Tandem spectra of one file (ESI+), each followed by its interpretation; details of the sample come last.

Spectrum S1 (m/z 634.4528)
133.085: 100 C6H13O3+ (piece *CCOCCOCCO); 89.059: 95 C4H9O2+ (piece *CCOCCO); 291.231: 89 C19H31O2+ (piece *CCOCCOc1ccc(CCCCCCCCC)cc1); 247.205: 62 C17H27O+ (piece *CCOc1ccc(CCCCCCCCC)cc1); 165.090: 29 C10H13O2+; 121.064: 22 C8H9O+; 177.112: 22 C8H17O4+ (piece *CCOCCOCCOCCO); 71.085: 19 C5H11+ (piece *CCCCC); 147.080: 17 C10H11O+; 85.101: 17 C6H13+ (piece *CCCCCC); 87.044: 16 C4H7O2+; 149.096: 12 C10H13O+; 209.117: 10 C12H17O3+; 163.111: 9 C11H15O+; 107.070: 8 C4H11O3+ (piece *OCCOCCO); 131.070: 7 C6H11O3+; 273.221: 6; 191.106: 5 C12H15O2+; 135.080: 5 C9H11O+; 289.253: 4; 335.258: 4; 193.121: 4 C12H17O2+
[M+NH4]+, C33H60O10, CCCCCCCCCc1ccc(OCCOCCOCCOCCOCCOCCOCCOCCOCCO)cc1, Nonoxynol-9 [level 2]. RT = 9.9 min

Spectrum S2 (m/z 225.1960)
225.196: 100 C13H25N2O+ (precursor); 100.112: 12 C6H14N+ (piece *NC1CCCCC1); 143.117: 2 C7H15N2O+ (piece *NC(=O)NC1CCCCC1); 83.085: 1 C6H11+ (piece *C1CCCCC1)
Best structure, with high confidence: Dicyclohexylurea, O=C(NC1CCCCC1)NC1CCCCC1 (C13H24N2O, [M+H]+). RT = 7.5 min.
Chance of each structure for C13H24N2O [M+H]+: 0.98 Dicyclohexylurea, O=C(NC1CCCCC1)NC1CCCCC1; 0.02 none of these

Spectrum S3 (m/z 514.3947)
89.059: 100 C4H9O2+; 133.085: 91 C6H13O3+; 177.111: 24 C8H17O4+; 71.085: 21 C5H11+; 85.100: 18 C6H13+; 107.069: 8 C4H11O3+; 127.147: 5 C9H19+; 117.090: 5 C6H13O2+; 57.069: 5 C4H9+; 73.064: 4 C4H9O+; 259.225: 3
Ion C25H56NO9+, likely [M+NH4]+ of C25H52O9; structure open. RT = 9.1 min.
Chance of each structure for C25H52O9 [M+NH4]+: 0.46 CCCCCCCCCOCCOCCOCCOCCOCCOCCOCCOCCO; 0.03 CC(C)CCCCCCOCCOCCOCCOCCOCCOCCOCCOCCO (in silico); 0.51 none of these

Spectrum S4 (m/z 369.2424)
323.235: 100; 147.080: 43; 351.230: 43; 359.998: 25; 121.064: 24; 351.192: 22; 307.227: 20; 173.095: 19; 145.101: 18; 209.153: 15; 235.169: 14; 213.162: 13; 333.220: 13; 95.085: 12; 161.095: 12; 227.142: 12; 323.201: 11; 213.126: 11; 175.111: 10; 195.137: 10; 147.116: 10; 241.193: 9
Unknown. RT = 7.8 min

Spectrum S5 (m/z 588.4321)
89.059: 100 C4H9O2+; 133.085: 74 C6H13O3+; 71.085: 28 C5H11+; 177.112: 22 C8H17O4+; 87.044: 8 C4H7O2+
Ion C28H62NO11+, likely [M+NH4]+ of C28H58O11; structure open. RT = 8.6 min.
Chance of each structure for C28H58O11 [M+NH4]+: 0.50 CCCCCCCCOCCOCCOCCOCCOCCOCCOCCOCCOCCOCCO; 0.06 CCCCC(CC)COCCOCCOCCOCCOCCOCCOCCOCCOCCOCCO; 0.44 none of these

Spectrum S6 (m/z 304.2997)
304.299: 100 C21H38N+ (precursor); 212.237: 12 C14H30N+ (loss of C7H8); 91.054: 7 C7H7+; 213.240: 2; 58.065: 1 C3H8N+
Benzododecinium, CCCCCCCCCCCC[N+](C)(C)Cc1ccccc1 or a close isomer (C21H38N, [M]+). Class: Benzene and substituted derivatives. RT = 9.0 min.
Chance of each structure for C21H38N [M]+: 0.97 Benzododecinium, CCCCCCCCCCCC[N+](C)(C)Cc1ccccc1; 0.03 none of these

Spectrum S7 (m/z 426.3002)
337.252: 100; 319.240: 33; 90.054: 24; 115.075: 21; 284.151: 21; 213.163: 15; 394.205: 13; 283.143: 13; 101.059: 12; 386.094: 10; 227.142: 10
Unknown. RT = 7.4 min

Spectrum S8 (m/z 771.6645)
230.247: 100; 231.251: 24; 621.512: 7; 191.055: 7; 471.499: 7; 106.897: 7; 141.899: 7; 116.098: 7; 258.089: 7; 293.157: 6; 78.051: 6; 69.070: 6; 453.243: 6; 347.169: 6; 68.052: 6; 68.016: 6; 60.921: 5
Not annotated. RT = 8.5 min

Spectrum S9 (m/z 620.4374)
277.215: 100 C18H29O2+; 133.085: 86 C6H13O3+; 89.059: 71 C4H9O2+; 233.189: 65 C16H25O+; 165.090: 32 C10H13O2+; 177.111: 20 C8H17O4+; 121.064: 19 C8H9O+; 147.080: 15 C10H11O+; 87.044: 13 C4H7O2+; 321.242: 12; 149.096: 11 C10H13O+; 209.117: 9 C12H17O3+; 57.070: 6 C4H9+; 327.009: 6; 372.992: 6; 51.080: 6; 137.001: 6; 478.936: 6; 359.229: 6; 123.135: 6; 484.879: 5; 127.015: 5
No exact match. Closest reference: Nonoxynol-9, CCCCCCCCCc1ccc(OCCOCCOCCOCCOCCOCCOCCOCCOCCO)cc1 ([M+NH4]+ 634.4525), shifted by -14.0157 (-CH2). Ion C32H62NO10+, neutral C32H58O10. The scaffold is a hypothesis. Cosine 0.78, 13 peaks. RT = 9.5 min

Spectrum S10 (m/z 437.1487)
207.091: 100 C14H11N2+; 235.097: 64 C14H11N4+ (piece *Cc1ccc(-c2ccccc2-c2nn[nH]n2)cc1); 180.080: 12 C13H10N+; 190.064: 8 C14H8N+; 206.083: 6; 203.057: 5 C8H12ClN2O2+ (piece *n1c(CCCC)nc(Cl)c1C(=O)O); 312.143: 4
Neutral formula C22H21ClN6O2 ([M+H]+); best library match Losartan carboxylic acid, SMILES CCCCc1nc(Cl)c(C(=O)O)n1Cc1ccc(-c2ccccc2-c2nn[nH]n2)cc1. RT = 7.5 min

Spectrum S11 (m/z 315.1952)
315.195: 100 C20H27O3+ (precursor); 187.111: 88 C13H15O+ (loss of C7H12O2); 269.189: 13 C19H25O+ (loss of CH2O2); 188.114: 8; 227.142: 5 C16H19O+ (loss of C4H8O2); 199.111: 5 C14H15O+ (loss of C6H12O2)
Putatively 1,4a-dimethyl-9-oxo-7-propan-2-yl-3,4,10,10a-tetrahydro-2H-phenanthrene-1-carboxylic acid (C20H26O3, [M+H]+): CC(C)c1ccc2c(c1)C(=O)CC1C(C)(C(=O)O)CCCC21C. RT = 9.1 min

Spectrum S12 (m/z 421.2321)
321.143: 100 C12H27NaO6P+ (loss of C6H12O); 421.231: 94 C18H39NaO7P+ (precursor); 146.981: 63 C2H5NaO4P+; 221.054: 29 C6H15NaO5P+; 203.044: 17 C6H13NaO4P+; 322.146: 14
Ion C18H39NaO7P+, likely [M+Na]+ of C18H39O7P; structure open. RT = 9.6 min.
Chance of each structure for C18H39O7P [M+Na]+: 0.17 Tri(butoxyethyl)phosphate, CCCCOCCOP(=O)(OCCOCCCC)OCCOCCCC; 0.83 none of these

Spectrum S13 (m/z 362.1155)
138.994: 100 C7H4ClO+ (piece *C(=O)c1ccc(Cl)cc1); 316.109: 78 C18H19ClNO2+ (loss of CH2O2); 276.078: 51 C15H15ClNO2+ (piece *Oc1ccc(CCNC(=O)c2ccc(Cl)cc2)cc1); 121.064: 35 C8H9O+; 161.096: 17 C11H13O+; 317.112: 15; 277.081: 8; 207.101: 7 C12H15O3+ (piece *CCc1ccc(OC(C)(C)C(=O)O)cc1); 139.997: 6
Putatively bezafibrate (C19H20ClNO4, [M+H]+): CC(C)(Oc1ccc(CCNC(=O)c2ccc(Cl)cc2)cc1)C(=O)O. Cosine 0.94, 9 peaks. RT = 7.6 min

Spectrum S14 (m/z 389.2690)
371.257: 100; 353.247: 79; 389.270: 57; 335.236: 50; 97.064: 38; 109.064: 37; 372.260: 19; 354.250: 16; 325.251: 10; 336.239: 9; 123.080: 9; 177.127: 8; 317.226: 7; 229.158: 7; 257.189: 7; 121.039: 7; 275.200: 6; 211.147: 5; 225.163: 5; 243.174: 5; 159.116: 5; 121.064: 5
No annotation. RT = 8.2 min

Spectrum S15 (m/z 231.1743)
231.173: 100 C16H23O+ (precursor); 161.096: 13 C11H13O+ (loss of C5H10); 213.127: 3; 213.162: 2 C16H21+ (loss of H2O); 189.127: 2 C13H17O+ (loss of C3H6); 207.021: 2; 216.093: 2; 220.031: 2; 203.143: 2 C14H19O+ (loss of C2H4); 225.033: 1; 147.116: 1 C11H15+ (loss of C5H8O); 185.132: 1 C14H17+ (loss of C2H6O); 175.112: 1
Ion formula C16H23O+; adduct and structure open. RT = 8.0 min

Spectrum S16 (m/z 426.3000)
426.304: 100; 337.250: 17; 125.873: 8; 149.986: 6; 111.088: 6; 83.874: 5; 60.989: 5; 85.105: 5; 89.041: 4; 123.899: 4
No confident match or formula. RT = 7.4 min

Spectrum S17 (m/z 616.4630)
133.085: 100 C6H13O3+; 89.059: 93 C4H9O2+; 85.101: 34 C6H13+; 177.111: 26 C8H17O4+; 71.085: 21 C5H11+; 107.070: 10 C4H11O3+; 83.085: 9 C6H11+; 57.069: 9 C4H9+; 87.043: 8 C4H7O2+; 117.090: 8 C6H13O2+; 141.163: 7; 73.064: 7 C4H9O+; 99.116: 5 C7H15+; 131.070: 4 C6H11O3+; 317.198: 3
Level 3: related to the [M+NH4]+ ion of Polidocanol, CCCCCCCCCCCCOCCOCCOCCOCCOCCOCCOCCOCCOCCO, with +O (+15.9949 Da). Likely C30H62O11, observed as [M+NH4]+. Likely change: an extra oxygen (hydroxylated or oxidized form). The formula is firmer than the structure. RT = 9.2 min

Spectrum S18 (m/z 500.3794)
89.059: 100 C4H9O2+; 133.085: 77 C6H13O3+; 177.112: 25 C8H17O4+; 71.085: 22 C5H11+; 201.184: 12 C12H25O2+; 57.070: 8 C4H9+; 107.069: 8 C4H11O3+; 73.065: 8 C4H9O+; 117.090: 8 C6H13O2+; 157.158: 7 C10H21O+; 115.075: 5 C6H11O2+; 270.244: 5; 480.998: 4; 87.044: 4; 477.191: 4; 311.104: 3; 485.098: 3; 72.005: 3; 50.073: 3; 141.983: 3
Ion C24H54NO9+, likely [M+NH4]+ of C24H50O9; structure open. RT = 8.6 min.
Chance of each structure for C24H50O9 [M+NH4]+: 0.30 CCCCCCCCOCCOCCOCCOCCOCCOCCOCCOCCO; 0.03 CCCCC(CC)COCCOCCOCCOCCOCCOCCOCCOCCO; 0.67 none of these

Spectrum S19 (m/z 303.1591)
303.158: 100 C18H23O4+ (precursor); 285.148: 52 C18H21O3+ (loss of H2O); 285.186: 2
Ion C18H23O4+, likely [M+H]+ of C18H22O4; structure open. RT = 7.4 min.
Chance of each structure for C18H22O4 [M+H]+: 0.05 CC1(C)CCCC2(C)c3cc(O)c(C(=O)O)cc3C(=O)CC12 (in silico); 0.05 Compound3 from S.guyanensis, CC1(C)C(=O)CCC2(C)c3cc(O)c(C(=O)O)cc3CCC12; 0.04 CC1=C2C=C3CCC4C(C)(C)OC(=O)C4(C)C3CC2OC1=O; 0.03 CC1=CC2c3c(cc(C)c(C(=O)O)c3O)OC(C)(C)C2CC1; 0.83 none of these

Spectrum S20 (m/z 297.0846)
297.084: 100 C14H12F3N2O2+ (precursor); 279.073: 28 C14H10F3N2O+ (loss of H2O); 277.079: 2
Best structure, with high confidence: Flunixin, Cc1c(Nc2ncccc2C(=O)O)cccc1C(F)(F)F (C14H11F3N2O2, [M+H]+). RT = 7.2 min.
Chance of each structure for C14H11F3N2O2 [M+H]+: 0.96 Flunixin, Cc1c(Nc2ncccc2C(=O)O)cccc1C(F)(F)F; 0.04 none of these

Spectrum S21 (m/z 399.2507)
199.072: 100 C6H16O5P+; 101.095: 28 C6H13O+; 143.010: 23 C2H8O5P+; 83.085: 18 C6H11+; 299.161: 15 C12H28O6P+ (loss of C6H12O); 57.069: 13 C4H9+; 98.984: 8 H4O4P+; 200.076: 6; 124.999: 6 C2H6O4P+; 55.054: 5; 243.098: 4 C8H20O6P+ (loss of C10H20O)
Neutral formula C18H39O7P ([M+H]+); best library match Tri(butoxyethyl)phosphate, SMILES CCCCOCCOP(=O)(OCCOCCCC)OCCOCCCC. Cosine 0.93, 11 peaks. RT = 9.6 min

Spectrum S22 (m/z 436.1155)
286.025: 100 C15H9ClNO3+ (loss of C6H14O4); 318.052: 39 C16H13ClNO4+ (loss of C5H10O3); 390.072: 33 C19H17ClNO6+ (loss of C2H6O); 332.067: 17 C17H15ClNO4+ (loss of C4H8O3); 362.078: 12 C18H17ClNO5+ (loss of C3H6O2); 436.113: 8 C21H23ClNO7+ (precursor); 330.052: 7 C17H13ClNO4+ (loss of C4H10O3); 346.083: 7 C18H17ClNO4+ (loss of C3H6O3)
Ion C21H23ClNO7+, likely [M+H]+ of C21H22ClNO7; structure open. RT = 8.4 min.
Chance of each structure for C21H22ClNO7 [M+H]+: 0.19 CCOC(=O)c1c(COCC(=O)OC)nc(C)c(C(=O)OC)c1-c1ccccc1Cl (in silico); 0.03 CCOC(=O)c1c(C)nc(COCC(=O)O)c(C(=O)OCC)c1-c1ccccc1Cl (in silico); 0.78 none of these

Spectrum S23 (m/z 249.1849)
231.174: 100 C16H23O+ (loss of H2O); 249.184: 80 C16H25O2+ (precursor); 161.096: 10 C11H13O+ (loss of C5H12O); 191.143: 5 C13H19O+ (loss of C3H6O); 189.163: 5 C14H21+ (loss of C2H4O2); 189.127: 4 C13H17O+ (loss of C3H8O); 213.163: 4 C16H21+ (loss of 2 H2O); 175.111: 3
Ion C16H25O2+, likely [M+H]+ of C16H24O2; structure open. RT = 8.0 min.
Chance of each structure for C16H24O2 [M+H]+: 0.13 CC1=C2CC3CC(CO)C(C)C2(CC1=O)C3(C)C; 0.08 CCCC1CCC2=C(CCC3(C)C2=CCC3O)O1; 0.04 CC1(C)CCCC2(C)C1=CC(=O)C1(C)OCCC21; 0.75 none of these

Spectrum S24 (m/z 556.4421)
133.085: 100 C6H13O3+; 59.049: 94 C3H7O+; 89.059: 76 C4H9O2+; 173.153: 72 C10H21O2+; 117.090: 38 C6H13O2+; 115.111: 35 C7H15O+; 117.054: 32 C5H9O3+; 177.112: 30 C8H17O4+; 85.100: 16 C6H13+; 57.070: 15 C4H9+; 71.085: 15 C5H11+; 107.070: 8 C4H11O3+; 371.225: 8 C16H35O9+ (loss of C12H27N); 283.175: 7; 159.168: 5; 116.935: 5; 293.088: 5; 98.072: 5; 325.101: 5; 163.037: 5; 84.047: 5; 152.846: 5
Ion C28H62NO9+, likely [M+NH4]+ of C28H58O9; structure open. Class: Organooxygen compounds. RT = 9.8 min.
Chance of each structure for C28H58O9 [M+NH4]+: 0.49 CCCCOCC(C)OCC(C)OCC(C)OCC(C)OCC(C)OCC(C)OCC(C)OCC(C)O; 0.08 CCCCOC(C)COC(C)COC(C)COC(C)COC(C)COC(C)COC(C)COC(C)CO; 0.43 none of these

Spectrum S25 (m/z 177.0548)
149.023: 100 C8H5O3+ (loss of C2H4); 177.054: 7 C10H9O3+ (precursor)
Ion formula C10H9O3+; adduct and structure open. RT = 7.8 min.
Chance of each structure for C10H10O4 [M+H-H2O]+: 0.44 Monoethyl phthalate, CCOC(=O)c1ccccc1C(=O)O; 0.56 none of these

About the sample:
Source given for the study: environmental samples
Instrument: LTQ Orbitrap Elite
Material: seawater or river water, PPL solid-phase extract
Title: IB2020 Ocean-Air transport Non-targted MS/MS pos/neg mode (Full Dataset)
